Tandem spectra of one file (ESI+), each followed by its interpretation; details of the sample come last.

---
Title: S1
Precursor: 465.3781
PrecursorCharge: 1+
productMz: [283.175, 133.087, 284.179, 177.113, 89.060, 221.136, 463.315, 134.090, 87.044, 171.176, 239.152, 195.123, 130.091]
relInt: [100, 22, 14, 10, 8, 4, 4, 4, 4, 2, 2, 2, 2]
annotation: ["C12H27O7+", null, null, null, null, null, null, null, null, null, null, null, null]
Assignment: Likely formula C25H52O7 ([M+H]+, ion C25H53O7+). Class: Organooxygen compounds. (p = 0.95). RT 417 s.
Ranked candidates for C25H52O7 [M+H]+: CCCCCCCCCCCCCOCCOCCOCCOCCOCCOCCO, p=0.08; CCCCCCCCC(CCCC)OCCOCCOCCOCCOCCOCCO, p=0.04; CCCCCCCC(CCCCC)OCCOCCOCCOCCOCCOCCO, p=0.04; CCCCCCCCCCCC(C)OCCOCCOCCOCCOCCOCCO (in silico), p=0.03; none of these, p=0.81

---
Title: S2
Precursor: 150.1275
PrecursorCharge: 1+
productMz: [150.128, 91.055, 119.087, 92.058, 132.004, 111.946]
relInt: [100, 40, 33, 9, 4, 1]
annotation: ["C10H16N+ (precursor)", "C7H7+ (C3H9N lost)", "C9H11+ (CH5N lost)", null, null, null]
Assignment: The ion is C10H16N+. (p = 1.00). RT 207 s.

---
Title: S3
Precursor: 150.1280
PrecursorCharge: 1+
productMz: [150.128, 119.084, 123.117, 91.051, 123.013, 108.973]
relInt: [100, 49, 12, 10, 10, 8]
annotation: ["C10H16N+ (precursor)", "C9H11+ (CH5N lost)", "C9H15+ (HCN lost)", null, null, null]
Assignment: The ion is C10H16N+. Class: Benzene and substituted derivatives. (p = 1.00). RT 223 s.

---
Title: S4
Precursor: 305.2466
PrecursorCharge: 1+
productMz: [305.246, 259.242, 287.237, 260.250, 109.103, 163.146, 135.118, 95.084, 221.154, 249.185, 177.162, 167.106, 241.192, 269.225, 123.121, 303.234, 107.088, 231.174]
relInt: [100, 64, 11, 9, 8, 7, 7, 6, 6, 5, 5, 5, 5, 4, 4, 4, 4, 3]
annotation: ["C20H33O2+ (precursor)", "C19H31+ (CH2O2 lost)", "C20H31O+ (H2O lost)", null, null, "C12H19+", "C10H15+", "C7H11+", "C14H21O2+ (C6H12 lost)", "C16H25O2+ (C4H8 lost)", "C13H21+", "C10H15O2+", null, "C20H29+ (2 H2O lost)", null, null, null, "C16H23O+ (C4H10O lost)"]
Assignment: Likely formula C20H32O2 ([M+H]+, ion C20H33O2+). (p = 0.99). RT 441 s.
Ranked candidates for C20H32O2 [M+H]+: 8(14)-Abietenic acid, CC(C)C1C=C2CCC3C(C)(C(=O)O)CCCC3(C)C2CC1, p=0.24; Dihydroisopimaric acid, CCC1(C)CCC2C(=CCC3C(C)(C(=O)O)CCCC23C)C1, p=0.06; Copalic acid, C=C1CCC2C(C)(C)CCCC2(C)C1CCC(C)=CC(=O)O, p=0.03; CC12CCC3C(CCC4C(C)(C(=O)O)CCCC34C)(CC1)C2, p=0.03; none of these, p=0.64

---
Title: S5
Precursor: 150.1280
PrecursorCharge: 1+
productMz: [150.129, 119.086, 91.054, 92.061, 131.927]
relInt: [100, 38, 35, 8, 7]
annotation: ["C10H16N+ (precursor)", "C9H11+ (CH5N lost)", "C7H7+ (C3H9N lost)", null, null]
Assignment: The ion is C10H16N+. Class: Benzene and substituted derivatives. (p = 1.00). RT 217 s.

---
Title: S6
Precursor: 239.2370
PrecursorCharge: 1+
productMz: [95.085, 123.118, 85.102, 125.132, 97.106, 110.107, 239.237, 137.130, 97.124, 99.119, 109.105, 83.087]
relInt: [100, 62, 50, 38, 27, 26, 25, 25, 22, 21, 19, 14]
annotation: ["C7H11+", "C9H15+", "C6H13+", "C9H17+", null, null, "C16H31O+ (precursor)", null, null, null, null, "C6H11+"]
Assignment: The ion is C16H31O+. (p = 1.00). RT 460 s.

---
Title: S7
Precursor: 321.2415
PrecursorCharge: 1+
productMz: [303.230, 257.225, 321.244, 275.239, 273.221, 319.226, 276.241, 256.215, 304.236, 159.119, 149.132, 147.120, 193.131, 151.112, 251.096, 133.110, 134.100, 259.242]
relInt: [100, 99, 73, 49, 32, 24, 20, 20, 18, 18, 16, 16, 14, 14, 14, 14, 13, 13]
annotation: ["C20H31O2+ (H2O lost)", "C19H29+ (CH2O2 + H2O lost)", "C20H33O3+ (precursor)", "C19H31O+ (CH2O2 lost)", "C19H29O+ (CH4O2 lost)", null, null, null, null, null, "C11H17+", null, null, "C10H15O+", null, null, null, "C19H31+ (CH2O3 lost)"]
Assignment: The ion is C20H33O3+. (p = 0.99). RT 374 s.

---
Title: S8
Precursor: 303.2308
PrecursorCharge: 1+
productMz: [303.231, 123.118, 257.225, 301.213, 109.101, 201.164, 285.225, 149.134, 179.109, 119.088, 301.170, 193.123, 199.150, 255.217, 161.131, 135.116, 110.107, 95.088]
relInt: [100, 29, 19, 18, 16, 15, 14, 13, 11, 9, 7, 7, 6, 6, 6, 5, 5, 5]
annotation: ["C20H31O2+ (precursor)", "C9H15+", "C19H29+ (CH2O2 lost)", null, "C8H13+", "C15H21+", null, "C11H17+", null, null, null, "C12H17O2+", "C15H19+", null, "C12H17+", "C10H15+", null, null]
Assignment: The ion is C20H31O2+. (p = 1.00). RT 319 s.

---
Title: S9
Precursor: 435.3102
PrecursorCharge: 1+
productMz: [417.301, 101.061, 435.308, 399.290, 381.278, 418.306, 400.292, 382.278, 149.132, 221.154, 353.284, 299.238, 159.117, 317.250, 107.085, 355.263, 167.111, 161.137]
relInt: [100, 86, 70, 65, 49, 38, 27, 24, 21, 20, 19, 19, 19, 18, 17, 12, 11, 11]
annotation: ["C26H41O4+ (H2O lost)", "C5H9O2+", "C26H43O5+ (precursor)", "C26H39O3+ (2 H2O lost)", "C26H37O2+ (3 H2O lost)", null, null, null, "C11H17+", "C14H21O2+", "C25H37O+ (CH6O4 lost)", "C21H31O+", "C12H15+", "C21H33O2+", "C8H11+", "C24H35O2+ (C2H8O3 lost)", null, null]
Assignment: The ion is C26H43O5+. (p = 0.91). RT 305 s.

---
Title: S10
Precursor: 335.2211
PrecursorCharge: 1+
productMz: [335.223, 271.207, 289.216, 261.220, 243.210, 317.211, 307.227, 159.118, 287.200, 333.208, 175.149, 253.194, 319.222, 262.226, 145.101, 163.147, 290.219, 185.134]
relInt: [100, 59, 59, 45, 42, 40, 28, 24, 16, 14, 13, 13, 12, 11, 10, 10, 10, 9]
annotation: ["C20H31O4+ (precursor)", "C19H27O+ (CH2O2 + H2O lost)", "C19H29O2+ (CH2O2 lost)", "C18H29O+ (C2H2O3 lost)", "C18H27+ (C2H4O4 lost)", "C20H29O3+ (H2O lost)", "C19H31O3+ (CO lost)", "C12H15+", "C19H27O2+ (CH4O2 lost)", null, "C13H19+", "C19H25+ (CH6O4 lost)", null, null, "C11H13+", "C12H19+", null, "C14H17+"]
Assignment: The ion is C20H31O4+. (p = 0.99). RT 272 s.

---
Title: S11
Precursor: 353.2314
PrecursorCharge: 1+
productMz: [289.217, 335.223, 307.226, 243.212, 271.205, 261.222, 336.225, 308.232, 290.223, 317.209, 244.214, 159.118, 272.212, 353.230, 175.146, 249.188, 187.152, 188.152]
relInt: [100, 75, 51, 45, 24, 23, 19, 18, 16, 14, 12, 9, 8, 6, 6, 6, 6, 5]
annotation: ["C19H29O2+ (CH2O2 + H2O lost)", "C20H31O4+ (H2O lost)", "C19H31O3+ (CH2O2 lost)", "C18H27+", "C19H27O+ (CH6O4 lost)", "C18H29O+ (C2H4O4 lost)", null, null, null, "C20H29O3+ (2 H2O lost)", null, "C12H15+", null, "C20H33O5+ (precursor)", "C13H19+", null, null, null]
Assignment: The ion is C20H33O5+. (p = 1.00). RT 270 s.

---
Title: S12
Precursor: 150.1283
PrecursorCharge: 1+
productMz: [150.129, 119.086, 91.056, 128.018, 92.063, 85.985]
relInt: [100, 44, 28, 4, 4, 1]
annotation: ["C10H16N+ (precursor)", "C9H11+ (CH5N lost)", "C7H7+ (C3H9N lost)", null, null, null]
Assignment: The ion is C10H16N+. (p = 1.00). RT 154 s.

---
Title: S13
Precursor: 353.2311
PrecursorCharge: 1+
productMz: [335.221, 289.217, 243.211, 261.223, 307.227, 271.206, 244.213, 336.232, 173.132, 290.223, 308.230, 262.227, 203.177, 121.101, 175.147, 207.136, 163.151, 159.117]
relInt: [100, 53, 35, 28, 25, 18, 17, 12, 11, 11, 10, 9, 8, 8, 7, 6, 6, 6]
annotation: ["C20H31O4+ (H2O lost)", "C19H29O2+ (CH2O2 + H2O lost)", "C18H27+", "C18H29O+ (C2H4O4 lost)", "C19H31O3+ (CH2O2 lost)", "C19H27O+ (CH6O4 lost)", null, null, "C13H17+", null, null, null, "C15H23+", "C9H13+", "C13H19+", "C13H19O2+", null, "C12H15+"]
Assignment: The ion is C20H33O5+. (p = 1.00). RT 272 s.

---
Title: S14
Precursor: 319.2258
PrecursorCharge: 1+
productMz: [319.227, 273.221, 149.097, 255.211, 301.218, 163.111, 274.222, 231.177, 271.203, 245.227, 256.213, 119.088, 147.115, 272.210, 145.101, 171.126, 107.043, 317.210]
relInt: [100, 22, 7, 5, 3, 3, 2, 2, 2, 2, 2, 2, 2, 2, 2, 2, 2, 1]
annotation: ["C20H31O3+ (precursor)", "C19H29O+ (CH2O2 lost)", "C10H13O+", "C19H27+ (CH2O2 + H2O lost)", "C20H29O2+ (H2O lost)", "C11H15O+", null, null, "C19H27O+ (CH4O2 lost)", "C18H29+ (C2H2O3 lost)", null, null, "C11H15+", null, "C11H13+", null, null, null]
Assignment: The ion is C20H31O3+. (p = 1.00). RT 316 s.

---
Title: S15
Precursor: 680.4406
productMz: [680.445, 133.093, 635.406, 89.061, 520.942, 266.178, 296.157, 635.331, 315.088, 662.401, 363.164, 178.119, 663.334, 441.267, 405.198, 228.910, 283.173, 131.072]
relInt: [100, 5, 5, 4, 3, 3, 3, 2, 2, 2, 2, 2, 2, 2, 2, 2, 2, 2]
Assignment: No confident match or formula. RT 181 s.

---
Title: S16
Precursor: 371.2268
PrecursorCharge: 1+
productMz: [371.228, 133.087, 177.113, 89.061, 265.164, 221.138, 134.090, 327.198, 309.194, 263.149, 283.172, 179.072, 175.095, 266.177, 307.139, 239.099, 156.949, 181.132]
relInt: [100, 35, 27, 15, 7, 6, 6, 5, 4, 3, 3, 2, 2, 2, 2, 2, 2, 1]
annotation: ["C16H35O9+ (precursor)", "C6H13O3+", "C8H17O4+", "C4H9O2+", "C12H25O6+", "C10H21O5+", null, "C14H31O8+ (C2H4O lost)", "C14H29O7+ (C2H6O2 lost)", null, "C12H27O7+ (C4H8O2 lost)", "C10H11O3+", "C8H15O4+", null, null, null, null, null]
Assignment: The ion is C16H35O9+. Class: Organooxygen compounds. (p = 0.98). RT 148 s.

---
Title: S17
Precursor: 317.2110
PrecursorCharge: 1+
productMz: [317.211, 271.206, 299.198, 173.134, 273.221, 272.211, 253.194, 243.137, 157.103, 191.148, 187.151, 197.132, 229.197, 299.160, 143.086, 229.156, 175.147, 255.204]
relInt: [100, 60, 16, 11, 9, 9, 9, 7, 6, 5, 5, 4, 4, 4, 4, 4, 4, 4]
annotation: ["C20H29O3+ (precursor)", "C19H27O+ (CH2O2 lost)", "C20H27O2+ (H2O lost)", "C13H17+", "C19H29O+ (CO2 lost)", null, "C19H25+ (CH2O2 + H2O lost)", "C16H19O2+ (C4H10O lost)", "C12H13+", null, null, "C15H17+", "C17H25+ (C3H4O3 lost)", null, "C11H11+", "C16H21O+ (C4H8O2 lost)", "C13H19+", null]
Assignment: The ion is C20H29O3+. (p = 1.00). RT 295 s.

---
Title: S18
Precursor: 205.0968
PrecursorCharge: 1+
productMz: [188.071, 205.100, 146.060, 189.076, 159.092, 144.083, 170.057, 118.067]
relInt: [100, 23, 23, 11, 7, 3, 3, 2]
annotation: ["C11H10NO2+ (NH3 lost)", null, "C9H8NO+ (C2H5NO lost)", null, "C10H11N2+ (CH2O2 lost)", null, null, "C8H8N+ (C3H5NO2 lost)"]
Assignment: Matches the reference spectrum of Tryptophan. Formula C11H12N2O2, ion [M+H]+, structure NC(Cc1c[nH]c2ccccc12)C(=O)O. Alternative with the same formula: O=C(O)CNCc1c[nH]c2ccccc12. RT 74 s.

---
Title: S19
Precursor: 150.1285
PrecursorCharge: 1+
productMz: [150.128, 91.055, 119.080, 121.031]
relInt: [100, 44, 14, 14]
annotation: ["C10H16N+ (precursor)", "C7H7+ (C3H9N lost)", null, null]
Assignment: The ion is C10H16N+. Class: Benzene and substituted derivatives. (p = 0.96). RT 234 s.

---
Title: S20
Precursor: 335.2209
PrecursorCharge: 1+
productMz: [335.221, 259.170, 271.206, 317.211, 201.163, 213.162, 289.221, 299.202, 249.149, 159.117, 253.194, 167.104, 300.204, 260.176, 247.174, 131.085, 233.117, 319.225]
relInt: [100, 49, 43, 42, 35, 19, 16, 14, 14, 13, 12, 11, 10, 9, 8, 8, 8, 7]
annotation: ["C20H31O4+ (precursor)", "C17H23O2+ (C3H8O2 lost)", "C19H27O+ (CH2O2 + H2O lost)", "C20H29O3+ (H2O lost)", "C15H21+", "C16H21+", null, "C20H27O2+ (2 H2O lost)", "C15H21O3+ (C5H10O lost)", "C12H15+", "C19H25+ (CH6O4 lost)", null, null, null, null, "C10H11+", "C14H17O3+", null]
Assignment: The ion is C20H31O4+. (p = 0.99). RT 336 s.

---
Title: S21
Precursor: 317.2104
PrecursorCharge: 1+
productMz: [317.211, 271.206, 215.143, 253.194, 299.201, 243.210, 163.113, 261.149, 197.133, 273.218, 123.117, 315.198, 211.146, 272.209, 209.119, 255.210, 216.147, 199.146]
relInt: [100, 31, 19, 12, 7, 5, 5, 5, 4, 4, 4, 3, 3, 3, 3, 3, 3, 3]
annotation: ["C20H29O3+ (precursor)", "C19H27O+ (CH2O2 lost)", "C15H19O+", "C19H25+ (CH2O2 + H2O lost)", "C20H27O2+ (H2O lost)", "C18H27+ (C2H2O3 lost)", "C11H15O+", "C16H21O3+ (C4H8 lost)", "C15H17+", "C19H29O+ (CO2 lost)", "C9H15+", null, "C16H19+", null, "C12H17O3+", "C19H27+ (CH2O3 lost)", null, "C15H19+"]
Assignment: The ion is C20H29O3+. (p = 1.00). RT 291 s.

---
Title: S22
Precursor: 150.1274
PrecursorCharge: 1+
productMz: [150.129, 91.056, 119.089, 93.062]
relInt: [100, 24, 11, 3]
annotation: ["C10H16N+ (precursor)", "C7H7+ (C3H9N lost)", null, null]
Assignment: The ion is C10H16N+. Class: Benzene and substituted derivatives. (p = 1.00). RT 573 s.

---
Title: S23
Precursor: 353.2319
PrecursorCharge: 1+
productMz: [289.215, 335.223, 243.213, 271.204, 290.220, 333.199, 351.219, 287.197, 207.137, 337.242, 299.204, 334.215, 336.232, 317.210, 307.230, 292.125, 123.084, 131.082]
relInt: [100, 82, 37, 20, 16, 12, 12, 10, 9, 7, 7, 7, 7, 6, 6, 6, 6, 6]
annotation: ["C19H29O2+ (CH2O2 + H2O lost)", "C20H31O4+ (H2O lost)", "C18H27+", "C19H27O+ (CH6O4 lost)", null, null, null, null, "C13H19O2+", null, null, null, null, "C20H29O3+ (2 H2O lost)", "C19H31O3+ (CH2O2 lost)", null, null, null]
Assignment: Likely formula C20H32O5 ([M+H]+, ion C20H33O5+). (p = 0.92). RT 274 s.

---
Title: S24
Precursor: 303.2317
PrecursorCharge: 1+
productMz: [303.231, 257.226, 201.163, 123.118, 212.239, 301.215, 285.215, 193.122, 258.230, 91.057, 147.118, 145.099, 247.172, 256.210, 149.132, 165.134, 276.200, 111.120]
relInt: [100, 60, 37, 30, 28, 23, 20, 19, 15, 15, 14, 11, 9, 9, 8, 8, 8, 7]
annotation: ["C20H31O2+ (precursor)", "C19H29+ (CH2O2 lost)", "C15H21+", "C9H15+", null, null, null, "C12H17O2+", null, null, "C11H15+", null, "C16H23O2+ (C4H8 lost)", null, "C11H17+", null, null, null]
Assignment: The ion is C20H31O2+. (p = 1.00). RT 346 s.

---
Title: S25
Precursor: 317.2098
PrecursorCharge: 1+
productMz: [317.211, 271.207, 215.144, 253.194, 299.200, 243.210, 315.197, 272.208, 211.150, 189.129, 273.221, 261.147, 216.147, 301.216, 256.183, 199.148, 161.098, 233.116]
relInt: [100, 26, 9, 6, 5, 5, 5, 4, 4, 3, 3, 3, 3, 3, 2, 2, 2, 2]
annotation: ["C20H29O3+ (precursor)", "C19H27O+ (CH2O2 lost)", "C15H19O+", "C19H25+ (CH2O2 + H2O lost)", "C20H27O2+ (H2O lost)", "C18H27+ (C2H2O3 lost)", null, null, "C16H19+", "C13H17O+", "C19H29O+ (CO2 lost)", "C16H21O3+ (C4H8 lost)", null, null, null, "C15H19+", null, "C14H17O3+ (C6H12 lost)"]
Assignment: The ion is C20H29O3+. (p = 0.99). RT 276 s.

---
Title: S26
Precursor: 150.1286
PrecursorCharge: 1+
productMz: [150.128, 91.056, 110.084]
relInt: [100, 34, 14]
annotation: ["C10H16N+ (precursor)", "C7H7+ (C3H9N lost)", null]
Assignment: The ion is C10H16N+. (p = 0.94). RT 512 s.

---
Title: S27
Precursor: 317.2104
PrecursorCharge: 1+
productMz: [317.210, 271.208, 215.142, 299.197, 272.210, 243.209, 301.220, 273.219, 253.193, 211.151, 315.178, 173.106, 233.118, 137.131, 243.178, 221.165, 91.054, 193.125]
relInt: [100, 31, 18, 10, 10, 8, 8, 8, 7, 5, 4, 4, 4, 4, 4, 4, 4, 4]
annotation: ["C20H29O3+ (precursor)", "C19H27O+ (CH2O2 lost)", "C15H19O+", "C20H27O2+ (H2O lost)", null, "C18H27+ (C2H2O3 lost)", null, "C19H29O+ (CO2 lost)", "C19H25+ (CH2O2 + H2O lost)", null, null, null, "C14H17O3+ (C6H12 lost)", "C10H17+", null, null, "C7H7+", null]
Assignment: The ion is C20H29O3+. (p = 0.98). RT 277 s.

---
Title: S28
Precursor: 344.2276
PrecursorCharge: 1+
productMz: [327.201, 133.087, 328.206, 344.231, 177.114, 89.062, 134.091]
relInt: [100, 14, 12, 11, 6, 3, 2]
annotation: ["C14H31O8+ (NH3 lost)", "C6H13O3+ from *CCOCCOCCO", null, "C14H34NO8+ (precursor)", null, null, null]
Assignment: C14H30O8, seen as [M+NH4]+; assigned to heptaethylene glycol, OCCOCCOCCOCCOCCOCCOCCO. (p = 0.97). RT 137 s.
Ranked candidates for C14H30O8 [M+NH4]+: heptaethylene glycol, OCCOCCOCCOCCOCCOCCOCCO, p=0.97; none of these, p=0.03

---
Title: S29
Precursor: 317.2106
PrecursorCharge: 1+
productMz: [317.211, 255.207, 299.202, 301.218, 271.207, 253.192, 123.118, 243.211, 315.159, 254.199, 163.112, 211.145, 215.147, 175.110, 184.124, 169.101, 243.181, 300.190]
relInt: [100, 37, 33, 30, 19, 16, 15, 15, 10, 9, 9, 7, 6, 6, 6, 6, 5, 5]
annotation: ["C20H29O3+ (precursor)", "C19H27+ (CH2O3 lost)", "C20H27O2+ (H2O lost)", null, "C19H27O+ (CH2O2 lost)", "C19H25+ (CH2O2 + H2O lost)", "C9H15+", "C18H27+ (C2H2O3 lost)", null, null, "C11H15O+", "C16H19+", null, "C12H15O+", null, "C13H13+", null, null]
Assignment: The ion is C20H29O3+. (p = 0.96). RT 269 s.

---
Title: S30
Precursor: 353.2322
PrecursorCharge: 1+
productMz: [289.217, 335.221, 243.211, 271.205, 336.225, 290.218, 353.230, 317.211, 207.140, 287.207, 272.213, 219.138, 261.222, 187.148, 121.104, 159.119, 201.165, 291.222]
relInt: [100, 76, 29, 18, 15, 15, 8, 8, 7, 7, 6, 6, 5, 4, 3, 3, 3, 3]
annotation: ["C19H29O2+ (CH2O2 + H2O lost)", "C20H31O4+ (H2O lost)", "C18H27+", "C19H27O+ (CH6O4 lost)", null, null, "C20H33O5+ (precursor)", "C20H29O3+ (2 H2O lost)", "C13H19O2+", null, null, "C14H19O2+", "C18H29O+ (C2H4O4 lost)", null, null, null, null, null]
Assignment: The ion is C20H33O5+. (p = 1.00). RT 273 s.

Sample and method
Source: Homo sapiens
Acquired on: maXis
Preparation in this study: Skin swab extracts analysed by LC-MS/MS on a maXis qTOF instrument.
Material: skin swab extract
Dataset: skin swabs
Keywords: skin swabs, lesions
Accession: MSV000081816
